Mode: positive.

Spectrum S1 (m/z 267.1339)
121.0651 / 12 (C8H9O+) | 124.0757 / 13 (C7H10NO+) | 133.0649 / 15 (C9H9O+) | 147.0806 / 17 (C10H11O+) | 149.0965 / 11 (C10H13O+) | 151.0754 / 12 (C9H11O2+) | 161.0595 / 12 (C10H9O2+) | 175.0752 / 13 (C11H11O2+) | 176.1067 / 13 (C11H14NO+) | 190.0865 / 13 (C11H12NO2+) | 203.0701 / 15 (C12H11O3+) | 204.1015 / 12 | 207.0777 / 47 (C10H11N2O3+) | 222.1126 / 14 (C12H16NO3+) | 249.0862 / 18 | 249.1232 / 34 (C13H17N2O3+) | 250.1079 / 28 (C13H16NO4+) | 267.1351 / 100 (C13H19N2O4+ precursor)
Call: Ion formula probably C13H19N2O4+. Observed at 127 s.

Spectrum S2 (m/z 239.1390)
89.0600 / 5 | 109.0646 / 3 (C7H9O+) | 124.1120 / 4 (C8H14N+) | 147.0802 / 6 (C10H11O+) | 151.0748 / 4 (C9H11O2+) | 153.0659 / 26 (C7H9N2O2+) | 175.0758 / 4 (C11H11O2+) | 176.1065 / 4 | 177.1028 / 9 (C10H13N2O+) | 179.1174 / 6 | 193.0858 / 4 (C11H13O3+) | 193.1030 / 3 | 194.1171 / 4 | 195.1130 / 7 (C10H15N2O2+) | 203.1179 / 5 (C12H15N2O+) | 219.7917 / 7 | 221.1289 / 7 (C12H17N2O2+) | 239.1388 / 100 (C12H19N2O3+ precursor)
Call: Composition C12H19N2O3+; not identified further. Observed at 128 s.

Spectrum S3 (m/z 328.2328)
57.0706 / 5 (C4H9+) | 60.0815 / 4 | 74.0970 / 35 | 89.0602 / 100 (C4H9O2+) | 107.0702 / 3 | 133.0859 / 52 (C6H13O3+) | 156.1026 / 4 (C8H14NO2+) | 177.1122 / 14 (C8H17O4+) | 227.0225 / 6 | 229.0013 / 19 | 239.1494 / 3 | 247.0116 / 5 | 264.0869 / 3 | 282.0995 / 4 | 283.1748 / 20 | 292.0820 / 4 | 310.0918 / 5 | 310.1291 / 7
Call: Composition C14H34NO7+; not identified further. Class: Organooxygen compounds. Observed at 131 s.

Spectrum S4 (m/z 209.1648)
55.0549 / 28 (C4H7+) | 82.0656 / 20 (C5H8N+) | 83.0861 / 34 (C6H11+) | 84.0813 / 6 (C5H10N+) | 93.0701 / 2 | 96.0446 / 3 | 100.1124 / 100 (C6H14N+) | 110.0603 / 17 (C6H8NO+) | 119.0858 / 3 | 121.0649 / 2 | 127.0868 / 7 (C6H11N2O+) | 128.0703 / 3 | 135.0803 / 3 | 139.0866 / 19 (C7H11N2O+) | 163.0744 / 5 | 164.1071 / 18 (C10H14NO+) | 192.1021 / 9 | 209.1646 / 65 (C12H21N2O+ precursor)
Call: Composition C12H21N2O+; not identified further. Observed at 134 s.

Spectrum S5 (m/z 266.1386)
148.0758 / 2 | 174.0914 / 2 | 178.1590 / 73 (C12H20N+) | 192.1022 / 6 (C11H14NO2+) | 202.0864 / 2 | 206.0826 / 2 | 206.1171 / 10 | 216.1024 / 2 | 218.9620 / 3 | 218.9886 / 5 | 220.0956 / 7 | 220.1338 / 6 (C13H18NO2+) | 220.1697 / 2 | 234.1123 / 100 (C13H16NO3+) | 248.0929 / 6 | 248.1257 / 9 | 248.1679 / 2 | 266.1401 / 24 (C14H20NO4+ precursor)
Call: Composition C14H20NO4+; not identified further. Observed at 135 s.

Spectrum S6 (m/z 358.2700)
55.0549 / 3 | 57.0705 / 5 (C4H9+) | 69.0704 / 4 (C5H9+) | 74.0970 / 29 (C4H12N+) | 83.0861 / 6 (C6H11+) | 96.0811 / 3 | 100.1125 / 93 (C6H14N+) | 114.0916 / 91 (C6H12NO+) | 117.1386 / 5 (C6H17N2+) | 206.1178 / 3 | 209.1647 / 20 (C12H21N2O+) | 213.1963 / 5 (C12H25N2O+) | 214.1446 / 4 | 220.1957 / 5 | 227.1754 / 11 (C12H23N2O2+) | 322.2486 / 5 | 340.2578 / 10 | 358.2693 / 100 (C18H36N3O4+ precursor)
Call: C18H36N3O4+; most likely C18H35N3O4 as [M+H]+. No structure assigned. Observed at 136 s.
Chance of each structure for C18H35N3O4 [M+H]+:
- 0.48 6-[6-(6-aminohexanoylamino)hexanoylamino]hexanoic acid, NCCCCCC(=O)NCCCCCC(=O)NCCCCCC(=O)O
- 0.06 NCCCCCCNC(=O)CCCCC(=O)NCCCCCC(=O)O (in silico)
- 0.46 something else

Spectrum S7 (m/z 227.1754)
55.0549 / 6 (C4H7+) | 83.0859 / 6 (C6H11+) | 100.1124 / 100 (C6H14N+) | 209.1646 / 18 (C12H21N2O+) | 218.1965 / 4 | 227.1755 / 20 (C12H23N2O2+ precursor)
Call: Composition C12H23N2O2+; not identified further. Observed at 137 s.

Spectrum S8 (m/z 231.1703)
62.0607 / 37 (C2H8NO+) | 107.0859 / 10 (C8H11+) | 124.1119 / 11 (C8H14N+) | 125.0960 / 9 (C8H13O+) | 129.0699 / 10 | 143.0855 / 12 | 157.1012 / 17 | 159.0803 / 10 | 170.1179 / 22 (C9H16NO2+) | 175.0752 / 8 | 185.0595 / 9 | 185.0958 / 19 | 185.1325 / 8 | 196.1331 / 72 (C11H18NO2+) | 203.1076 / 11 | 207.9821 / 8 | 213.1595 / 12 (C11H21N2O2+) | 214.1437 / 100 (C11H20NO3+)
Call: C11H23N2O3+; most likely C11H22N2O3 as [M+H]+. No structure assigned. Observed at 139 s.
Chance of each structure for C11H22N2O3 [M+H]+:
- 0.50 N'-(2-hydroxyethyl)nonanediamide, NC(=O)CCCCCCCC(=O)NCCO
- 0.50 something else

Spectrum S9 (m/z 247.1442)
129.0702 / 2 (C10H9+) | 131.0865 / 2 (C10H11+) | 143.0853 / 2 (C11H11+) | 145.0652 / 2 (C10H9O+) | 145.1014 / 4 (C11H13+) | 155.0858 / 2 (C12H11+) | 157.1013 / 3 (C12H13+) | 159.0802 / 3 (C11H11O+) | 173.0961 / 6 (C12H13O+) | 187.0755 / 3 (C12H11O2+) | 201.0912 / 4 (C13H13O2+) | 201.1395 / 20 (C13H17N2+) | 202.0872 / 2 (C12H12NO2+) | 203.1551 / 4 (C13H19N2+) | 219.1488 / 7 | 229.0943 / 2 | 229.1336 / 35 (C14H17N2O+) | 247.1445 / 100 (C14H19N2O2+ precursor)
Call: Composition C14H19N2O2+; not identified further. Observed at 140 s.

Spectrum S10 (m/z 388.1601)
57.0704 / 11 (C4H9+) | 74.0970 / 100 | 115.0556 / 4 | 131.0842 / 4 | 159.0812 / 4 | 203.1093 / 3 | 217.0861 / 4 | 219.1778 / 15 | 261.0746 / 5 | 289.0718 / 4 | 289.1059 / 8 | 291.1226 / 3 | 303.3192 / 5 | 307.0808 / 6 | 307.1158 / 6 | 335.0735 / 4 | 335.1129 / 4 (C17H19O7+) | 353.1239 / 5 (C17H21O8+)
Call: Composition C17H26NO9+; not identified further. Observed at 152 s.

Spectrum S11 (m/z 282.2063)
74.0969 / 1 | 121.1013 / 1 | 124.0755 / 1 (C7H10NO+) | 176.1072 / 1 | 182.0496 / 1 | 182.1536 / 2 (C11H20NO+) | 190.0867 / 1 | 218.0823 / 1 | 222.0756 / 1 | 222.1118 / 1 | 236.0934 / 1 | 236.1269 / 1 | 236.2009 / 16 (C15H26NO+) | 264.0875 / 2 | 264.1241 / 1 | 264.1633 / 1 | 264.1956 / 10 | 282.2063 / 100 (C16H28NO3+ precursor)
Call: Composition C16H28NO3+; not identified further. Observed at 158 s.

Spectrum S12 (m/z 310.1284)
74.0970 / 100 (C4H12N+) | 140.1435 / 35 | 204.1015 / 20 | 218.0824 / 13 (C12H12NO3+) | 218.1174 / 14 (C13H16NO2+) | 219.0181 / 33 | 246.0761 / 21 (C13H12NO4+) | 246.1129 / 27 (C14H16NO3+) | 248.1267 / 13 | 250.1083 / 17 (C13H16NO4+) | 252.1128 / 28 | 264.0873 / 17 (C13H14NO5+) | 264.1224 / 30 | 274.0708 / 13 | 292.0812 / 23 | 292.1187 / 43 (C15H18NO5+) | 292.1903 / 14 | 310.1286 / 58 (C15H20NO6+ precursor)
Call: Composition C15H20NO6+; not identified further. Observed at 162 s.

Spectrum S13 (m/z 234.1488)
146.0958 / 1 | 160.0760 / 1 (C10H10NO+) | 173.1198 / 1 (C12H15N+•) | 176.0691 / 1 | 178.1220 / 1 | 188.0702 / 1 | 188.1056 / 1 | 188.1432 / 4 (C13H18N+) | 190.0863 / 5 (C11H12NO2+) | 190.1225 / 1 (C12H16NO+) | 202.1226 / 1 (C13H16NO+) | 205.1100 / 1 (C12H15NO2+•) | 206.1178 / 2 (C12H16NO2+) | 206.1532 / 1 | 216.1019 / 1 | 216.1385 / 3 (C14H18NO+) | 219.0038 / 4 | 234.1484 / 100 (C14H20NO2+ precursor)
Call: Composition C14H20NO2+; not identified further. Observed at 168 s.

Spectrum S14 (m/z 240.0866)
59.0499 / 11 (C3H7O+) | 81.0704 / 3 | 84.0813 / 2 | 103.0754 / 7 (C5H11O2+) | 113.9635 / 2 | 134.0602 / 21 (C8H8NO+) | 162.0550 / 15 (C9H8NO2+) | 166.0857 / 3 | 178.0870 / 2 | 180.0651 / 11 | 180.1494 / 3 | 190.0499 / 3 | 194.0822 / 4 | 194.1530 / 3 | 208.0604 / 100 (C10H10NO4+) | 222.0757 / 25 | 222.1127 / 4 | 240.0861 / 54 (C11H14NO5+ precursor)
Call: C11H14NO5+; most likely C11H13NO5 as [M+H]+. No structure assigned. Observed at 174 s.

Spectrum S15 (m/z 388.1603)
57.0706 / 8 (C4H9+) | 74.0971 / 100 | 89.0602 / 7 (C4H9O2+) | 163.0756 / 5 (C10H11O2+) | 173.0957 / 5 (C12H13O+) | 189.0908 / 5 (C12H13O2+) | 201.0917 / 4 (C13H13O2+) | 220.7463 / 5 | 229.0862 / 4 (C14H13O3+) | 249.1134 / 4 (C14H17O4+) | 289.0713 / 5 (C15H13O6+) | 289.1070 / 7 (C16H17O5+) | 307.1167 / 6 | 325.0918 / 4 | 325.1308 / 4 | 335.1137 / 10 (C17H19O7+) | 353.1230 / 7 | 370.1289 / 5
Call: Composition C17H26NO9+; not identified further. Observed at 182 s.

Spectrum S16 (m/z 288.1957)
74.0967 / 2 (C4H12N+) | 119.0855 / 2 | 150.1278 / 55 (C10H16N+) | 242.1214 / 1 | 242.1526 / 1 | 270.1141 / 2 | 270.1490 / 1 | 288.1955 / 100 (C18H26NO2+ precursor)
Call: Composition C18H26NO2+; not identified further. Observed at 182 s.

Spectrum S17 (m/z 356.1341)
57.0706 / 13 (C4H9+) | 74.0970 / 100 (C4H12N+) | 114.0916 / 16 (C6H12NO+) | 175.0747 / 5 | 189.0900 / 4 | 203.1072 / 7 (C13H15O2+) | 218.1618 / 21 | 248.1278 / 5 | 260.0950 / 5 | 274.1085 / 6 (C15H16NO4+) | 275.0921 / 6 (C15H15O5+) | 278.1040 / 5 (C14H16NO5+) | 292.1176 / 7 | 310.1290 / 5 (C15H20NO6+) | 320.1127 / 7 | 321.0948 / 5 | 321.1341 / 6 | 338.1244 / 13 (C16H20NO7+)
Call: Composition C16H22NO8+; not identified further. Observed at 186 s.

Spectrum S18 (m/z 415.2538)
74.0970 / 12 | 87.0447 / 6 (C4H7O2+) | 89.0602 / 100 (C4H9O2+) | 107.0706 / 2 | 133.0861 / 33 (C6H13O3+) | 177.1123 / 4
Call: [M+H]+ of C18H38O10: Nonaethylene glycol, OCCOCCOCCOCCOCCOCCOCCOCCOCCO. Class: Organooxygen compounds. Observed at 186 s.
Chance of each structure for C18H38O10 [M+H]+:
- 0.91 Nonaethylene glycol, OCCOCCOCCOCCOCCOCCOCCOCCOCCO
- 0.09 something else

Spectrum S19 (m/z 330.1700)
57.0705 / 1 (C4H9+) | 74.0970 / 13 (C4H12N+) | 150.0549 / 2 (C8H8NO2+) | 157.1007 / 1 | 164.0708 / 2 (C9H10NO2+) | 187.1121 / 1 (C13H15O+) | 227.1427 / 2 | 242.1171 / 1 | 249.1117 / 1 | 270.1488 / 17 (C17H20NO2+) | 270.1803 / 1 | 277.1089 / 1 | 284.1645 / 2 (C18H22NO2+) | 294.1488 / 3 (C19H20NO2+) | 295.1190 / 1 | 312.1204 / 2 | 312.1595 / 26 (C19H22NO3+) | 330.1697 / 100 (C19H24NO4+ precursor)
Call: Composition C19H24NO4+; not identified further. Observed at 187 s.

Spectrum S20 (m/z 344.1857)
57.0705 / 2 | 74.0971 / 23 (C4H12N+) | 148.1121 / 100 (C10H14N+) | 243.1004 / 3 | 281.1013 / 2 | 309.0970 / 2 | 344.1853 / 79 (C20H26NO4+ precursor)
Call: Composition C20H26NO4+; not identified further. Observed at 188 s.

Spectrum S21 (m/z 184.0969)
95.0859 / 2 | 96.0810 / 3 | 110.0604 / 6 (C6H8NO+) | 122.0966 / 3 | 124.0758 / 100 (C7H10NO+) | 138.0914 / 24 (C8H12NO+) | 166.0863 / 21 (C9H12NO2+) | 184.0968 / 40 (C9H14NO3+ precursor)
Call: C9H14NO3+; most likely C9H13NO3 as [M+H]+. No structure assigned. Observed at 195 s.
Chance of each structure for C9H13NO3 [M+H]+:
- 0.07 CC1(C)OC(=O)C2C(=O)NCCC21
- 0.04 O=C(O)CC12CCCN1C(=O)CC2 (in silico)
- 0.89 something else

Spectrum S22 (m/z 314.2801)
55.0547 / 5 (C4H7+) | 57.0703 / 3 | 71.0860 / 3 | 74.0970 / 17 (C4H12N+) | 83.0494 / 3 | 83.0857 / 6 (C6H11+) | 85.0651 / 3 | 88.1123 / 8 (C5H14N+) | 100.1124 / 100 (C6H14N+) | 117.1386 / 5 (C6H17N2+) | 170.1539 / 43 (C10H20NO+) | 198.1487 / 66 (C11H20NO2+) | 209.1646 / 20 | 218.8676 / 4 | 227.1752 / 13 (C12H23N2O2+) | 296.1126 / 3 | 296.2688 / 4 | 314.2797 / 89 (C17H36N3O2+ precursor)
Call: C17H36N3O2+; most likely C17H35N3O2 as [M+H]+. No structure assigned. Observed at 199 s.
Chance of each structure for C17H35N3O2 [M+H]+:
- 0.20 CCCCCNC(=O)CCCCC(=O)NCCCCCCN (in silico)
- 0.80 something else

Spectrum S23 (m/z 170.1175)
55.0549 / 61 (C4H7+) | 57.0706 / 19 | 67.0549 / 28 (C5H7+) | 69.0341 / 11 (C4H5O+) | 79.0548 / 45 (C6H7+) | 81.0704 / 17 (C6H9+) | 83.0861 / 85 (C6H11+) | 86.0605 / 16 (C4H8NO+) | 93.0704 / 19 (C7H9+) | 97.1016 / 100 (C7H13+) | 100.1125 / 15 (C6H14N+) | 107.0858 / 74 (C8H11+) | 124.1122 / 40 (C8H14N+) | 125.0962 / 76 (C8H13O+) | 135.0805 / 28 (C9H11O+) | 142.1227 / 22 | 153.0910 / 12 | 170.1176 / 35 (C9H16NO2+ precursor)
Call: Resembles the [M+H-H2O]+ spectrum of Azelaic acid (O=C(O)CCCCCCCC(=O)O, m/z 171.1016); the precursor differs by +HN -O. Ion formula C9H16NO2+. Suggests O replaced by NH (such as acid to amide). The scaffold is a hypothesis. Observed at 200 s.

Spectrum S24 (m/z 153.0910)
55.0550 / 20 (C4H7+) | 67.0548 / 12 (C5H7+) | 70.9423 / 26 | 79.0548 / 80 (C6H7+) | 81.0704 / 19 (C6H9+) | 91.0546 / 12 (C7H7+) | 93.0703 / 74 (C7H9+) | 107.0494 / 11 (C7H7O+) | 107.0858 / 100 (C8H11+) | 109.0650 / 10 (C7H9O+) | 111.0807 / 85 (C7H11O+) | 111.9686 / 32 | 125.0962 / 68 (C8H13O+) | 129.9789 / 27 | 130.0170 / 15 | 135.0440 / 11 | 135.0804 / 47 (C9H11O+) | 153.0909 / 66 (C9H13O2+ precursor)
Call: Composition C9H13O2+; not identified further. Possibly formed in the source. Observed at 202 s.

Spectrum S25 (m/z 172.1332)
55.0549 / 5 (C4H7+) | 59.0498 / 6 (C3H7O+) | 67.0549 / 75 (C5H7+) | 71.0498 / 3 | 81.0704 / 8 (C6H9+) | 83.0861 / 8 (C6H11+) | 85.0652 / 3 | 90.9037 / 6 | 91.0546 / 3 | 95.0859 / 7 (C7H11+) | 109.1015 / 100 (C8H13+) | 111.0807 / 4 | 119.0857 / 7 (C9H11+) | 131.9299 / 5 | 137.0961 / 5 (C9H13O+) | 148.9770 / 7 | 149.9404 / 14 | 155.1066 / 7 (C9H15O2+)
Call: Composition C9H18NO2+; not identified further. Observed at 206 s.

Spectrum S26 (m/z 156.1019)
58.0658 / 3 | 72.9378 / 5 | 73.9382 / 3 | 79.0549 / 5 (C6H7+) | 81.0704 / 7 (C6H9+) | 82.0657 / 4 | 96.0812 / 17 (C6H10N+) | 106.0654 / 6 (C7H8N+) | 107.0495 / 4 | 111.0808 / 8 (C7H11O+) | 113.9640 / 3 | 114.9660 / 3 | 124.0759 / 100 (C7H10NO+) | 128.1070 / 12 (C7H14NO+) | 132.9755 / 3 | 138.0914 / 7 (C8H12NO+) | 139.0754 / 9 (C8H11O2+) | 156.1021 / 58 (C8H14NO2+ precursor)
Call: C8H14NO2+; most likely C8H13NO2 as [M+H]+. No structure assigned. Observed at 215 s.

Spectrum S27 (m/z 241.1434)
81.0704 / 6 (C6H9+) | 85.0289 / 21 (C4H5O2+) | 101.0236 / 100 (C4H5O3+) | 107.0858 / 16 (C8H11+) | 109.0651 / 10 (C7H9O+) | 121.0650 / 12 (C8H9O+) | 121.1013 / 15 (C9H13+) | 123.0807 / 6 (C8H11O+) | 123.1169 / 30 (C9H15+) | 125.0961 / 9 (C8H13O+) | 139.1117 / 7 (C9H15O+) | 149.0597 / 4 | 149.0963 / 5 (C10H13O+) | 165.0911 / 20 (C10H13O2+) | 167.0706 / 7 (C9H11O3+) | 205.1228 / 5 (C13H17O2+) | 223.1329 / 61 (C13H19O3+) | 241.1441 / 15 (C13H21O4+ precursor)
Call: C13H21O4+; most likely C13H20O4 as [M+H]+. No structure assigned. Observed at 217 s.

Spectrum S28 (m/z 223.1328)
101.0237 / 100 (C4H5O3+) | 105.0702 / 5 (C8H9+) | 107.0858 / 9 (C8H11+) | 121.0650 / 7 (C8H9O+) | 121.1014 / 7 (C9H13+) | 123.0807 / 5 (C8H11O+) | 123.1169 / 22 (C9H15+) | 131.0856 / 6 (C10H11+) | 135.0808 / 7 (C9H11O+) | 149.0599 / 5 (C9H9O2+) | 149.0959 / 10 (C10H13O+) | 163.0754 / 5 (C10H11O2+) | 163.1121 / 5 (C11H15O+) | 165.0911 / 6 (C10H13O2+) | 167.0701 / 6 (C9H11O3+) | 177.0736 / 8 | 177.0911 / 10 (C11H13O2+) | 223.1320 / 26 (C13H19O3+ precursor)
Call: Composition C13H19O3+; not identified further. Observed at 217 s.

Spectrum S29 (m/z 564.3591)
73.0653 / 2 (C4H9O+) | 74.0971 / 4 | 87.0446 / 11 (C4H7O2+) | 89.0602 / 100 (C4H9O2+) | 131.0705 / 2 (C6H11O3+) | 133.0860 / 42 (C6H13O3+) | 177.1124 / 8 (C8H17O4+)
Call: Tentative: dodecaethylene glycol (C24H50O13, [M+NH4]+), C(COCCOCCOCCOCCO)OCCOCCOCCOCCOCCOCCOCCO, or a close isomer. Class: Organooxygen compounds. Observed at 224 s.

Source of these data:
Source given for the study: environmental samples
Instrument: Q Exactive
Preparation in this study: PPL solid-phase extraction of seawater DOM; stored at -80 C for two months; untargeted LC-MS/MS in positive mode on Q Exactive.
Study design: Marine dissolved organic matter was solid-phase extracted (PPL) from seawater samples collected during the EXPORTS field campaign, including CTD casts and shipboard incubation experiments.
Depth: 50m
Setting: shipboard incubation experiment
Method: LC-MS/MS positive mode, Q Exactive
Material: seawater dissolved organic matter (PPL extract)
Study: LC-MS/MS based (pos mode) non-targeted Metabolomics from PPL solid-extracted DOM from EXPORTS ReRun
